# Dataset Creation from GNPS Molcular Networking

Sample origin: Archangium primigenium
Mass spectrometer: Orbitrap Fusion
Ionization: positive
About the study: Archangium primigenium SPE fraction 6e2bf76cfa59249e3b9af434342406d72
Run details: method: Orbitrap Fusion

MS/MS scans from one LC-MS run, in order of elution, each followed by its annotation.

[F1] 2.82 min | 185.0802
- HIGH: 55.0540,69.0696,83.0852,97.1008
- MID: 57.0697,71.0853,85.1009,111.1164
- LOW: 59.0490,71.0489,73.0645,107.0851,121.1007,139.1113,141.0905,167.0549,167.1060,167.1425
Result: C9H13O4+; most likely C9H12O4 as [M+H]+. No structure assigned. Estimated probability 0.88.
Peak assignments: m/z 107.0851 C8H11+ (loss of CH2O4) | m/z 97.1008 C7H13+ (loss of C2O4) | m/z 85.1009 C6H13+ (loss of C3O4) | m/z 83.0852 C6H11+ | m/z 71.0853 C5H11+ | m/z 71.0489 C4H7O+ | m/z 69.0696 C5H9+ | m/z 59.0490 C3H7O+ | m/z 57.0697 C4H9+ | m/z 55.0540 C4H7+

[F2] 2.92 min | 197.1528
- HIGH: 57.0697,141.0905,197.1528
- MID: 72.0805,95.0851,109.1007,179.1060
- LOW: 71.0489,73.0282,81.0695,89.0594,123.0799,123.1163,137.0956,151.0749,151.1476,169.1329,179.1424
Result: The ion is C12H21O2+. Estimated probability 1.00.
Peak assignments: m/z 197.1528 C12H21O2+ precursor | m/z 179.1424 C12H19O+ (loss of H2O) | m/z 151.1476 C11H19+ (loss of CH2O2) | m/z 141.0905 C8H13O2+ (loss of C4H8) | m/z 137.0956 C9H13O+ (loss of C3H8O) | m/z 123.1163 C9H15+ (loss of C3H6O2) | m/z 123.0799 C8H11O+ (loss of C4H10O) | m/z 109.1007 C8H13+ (loss of C4H8O2) | m/z 95.0851 C7H11+ | m/z 81.0695 C6H9+ | m/z 73.0282 C3H5O2+ | m/z 71.0489 C4H7O+ | m/z 57.0697 C4H9+

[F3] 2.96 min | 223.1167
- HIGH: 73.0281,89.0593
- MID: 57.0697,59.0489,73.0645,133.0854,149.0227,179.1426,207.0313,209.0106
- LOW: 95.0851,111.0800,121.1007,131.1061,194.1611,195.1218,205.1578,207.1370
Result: C9H19O6+; most likely C9H18O6 as [M+H]+. No structure assigned. Estimated probability 0.94.
Peak assignments: m/z 195.1218 C8H19O5+ (loss of CO) | m/z 133.0854 C6H13O3+ (loss of C3H6O3) | m/z 131.1061 C7H15O2+ (loss of C2H4O4) | m/z 111.0800 C7H11O+ | m/z 95.0851 C7H11+ | m/z 89.0593 C4H9O2+ | m/z 73.0645 C4H9O+ | m/z 73.0281 C3H5O2+ | m/z 59.0489 C3H7O+ | m/z 57.0697 C4H9+
Candidates for C9H18O6 [M+H]+, with the chance of each: 2-[2-[2-(2-hydroxyethoxy)ethoxy]ethoxy]ethyl formate, O=COCCOCCOCCOCCO (50%) | not listed (50%)

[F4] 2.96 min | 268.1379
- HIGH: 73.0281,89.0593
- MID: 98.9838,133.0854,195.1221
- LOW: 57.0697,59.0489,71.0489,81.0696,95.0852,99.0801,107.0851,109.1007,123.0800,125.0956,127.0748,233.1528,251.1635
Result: C10H22NO7+; most likely C10H18O7 as [M+NH4]+. No structure assigned. Estimated probability 0.93.
Peak assignments: m/z 195.1221 C8H19O5+ (loss of C2H3NO2) | m/z 133.0854 C6H13O3+ | m/z 127.0748 C7H11O2+ | m/z 125.0956 C8H13O+ | m/z 123.0800 C8H11O+ | m/z 109.1007 C8H13+ | m/z 107.0851 C8H11+ | m/z 99.0801 C6H11O+ | m/z 95.0852 C7H11+ | m/z 89.0593 C4H9O2+ | m/z 81.0696 C6H9+ | m/z 73.0281 C3H5O2+ | m/z 71.0489 C4H7O+ | m/z 59.0489 C3H7O+ | m/z 57.0697 C4H9+

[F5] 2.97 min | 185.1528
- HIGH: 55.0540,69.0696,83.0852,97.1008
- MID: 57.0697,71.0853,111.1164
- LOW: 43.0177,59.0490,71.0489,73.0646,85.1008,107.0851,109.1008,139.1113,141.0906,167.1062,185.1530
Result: C11H21O2+; most likely C11H20O2 as [M+H]+. No structure assigned. Estimated probability 0.86.
Peak assignments: m/z 185.1530 C11H21O2+ precursor | m/z 141.0906 C8H13O2+ (loss of C3H8) | m/z 111.1164 C8H15+ (loss of C3H6O2) | m/z 107.0851 C8H11+ (loss of C3H10O2) | m/z 97.1008 C7H13+ (loss of C4H8O2) | m/z 85.1008 C6H13+ | m/z 83.0852 C6H11+ | m/z 73.0646 C4H9O+ | m/z 71.0853 C5H11+ | m/z 71.0489 C4H7O+ | m/z 69.0696 C5H9+ | m/z 59.0490 C3H7O+ | m/z 57.0697 C4H9+ | m/z 55.0540 C4H7+ | m/z 43.0177 C2H3O+

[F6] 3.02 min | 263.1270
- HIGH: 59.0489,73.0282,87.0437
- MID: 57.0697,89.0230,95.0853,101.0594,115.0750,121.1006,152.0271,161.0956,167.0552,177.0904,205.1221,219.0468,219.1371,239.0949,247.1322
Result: The ion is C15H19O4+. Estimated probability 0.99.
Peak assignments: m/z 219.1371 C14H19O2+ (loss of CO2) | m/z 205.1221 C13H17O2+ (loss of C2H2O2) | m/z 177.0904 C11H13O2+ (loss of C4H6O2) | m/z 161.0956 C11H13O+ | m/z 121.1006 C9H13+ | m/z 115.0750 C6H11O2+ | m/z 101.0594 C5H9O2+ | m/z 95.0853 C7H11+ | m/z 89.0230 C3H5O3+ | m/z 87.0437 C4H7O2+ | m/z 73.0282 C3H5O2+ | m/z 59.0489 C3H7O+ | m/z 57.0697 C4H9+

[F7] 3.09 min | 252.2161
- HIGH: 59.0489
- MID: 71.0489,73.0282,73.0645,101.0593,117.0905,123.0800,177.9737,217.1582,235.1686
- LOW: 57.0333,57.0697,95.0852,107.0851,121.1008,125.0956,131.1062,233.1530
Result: C12H30NO4+; most likely C12H26O4 as [M+NH4]+. No structure assigned. Class: Organooxygen compounds. Estimated probability 0.94.
Peak assignments: m/z 131.1062 C7H15O2+ | m/z 125.0956 C8H13O+ | m/z 123.0800 C8H11O+ | m/z 121.1008 C9H13+ | m/z 117.0905 C6H13O2+ | m/z 107.0851 C8H11+ | m/z 101.0593 C5H9O2+ | m/z 95.0852 C7H11+ | m/z 73.0645 C4H9O+ | m/z 73.0282 C3H5O2+ | m/z 71.0489 C4H7O+ | m/z 59.0489 C3H7O+ | m/z 57.0697 C4H9+ | m/z 57.0333 C3H5O+

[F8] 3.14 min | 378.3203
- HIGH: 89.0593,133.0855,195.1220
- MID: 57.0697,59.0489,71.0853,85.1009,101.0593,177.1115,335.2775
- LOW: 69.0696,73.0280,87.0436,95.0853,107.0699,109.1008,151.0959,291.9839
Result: The ion is C20H44NO5+. Class: Organooxygen compounds. Estimated probability 0.99.
Peak assignments: m/z 335.2775 C18H39O5+ (loss of C2H5N) | m/z 195.1220 C8H19O5+ | m/z 151.0959 C6H15O4+ | m/z 109.1008 C8H13+ | m/z 107.0699 C4H11O3+ | m/z 101.0593 C5H9O2+ | m/z 95.0853 C7H11+ | m/z 87.0436 C4H7O2+ | m/z 85.1009 C6H13+ | m/z 73.0280 C3H5O2+ | m/z 71.0853 C5H11+ | m/z 69.0696 C5H9+ | m/z 59.0489 C3H7O+ | m/z 57.0697 C4H9+
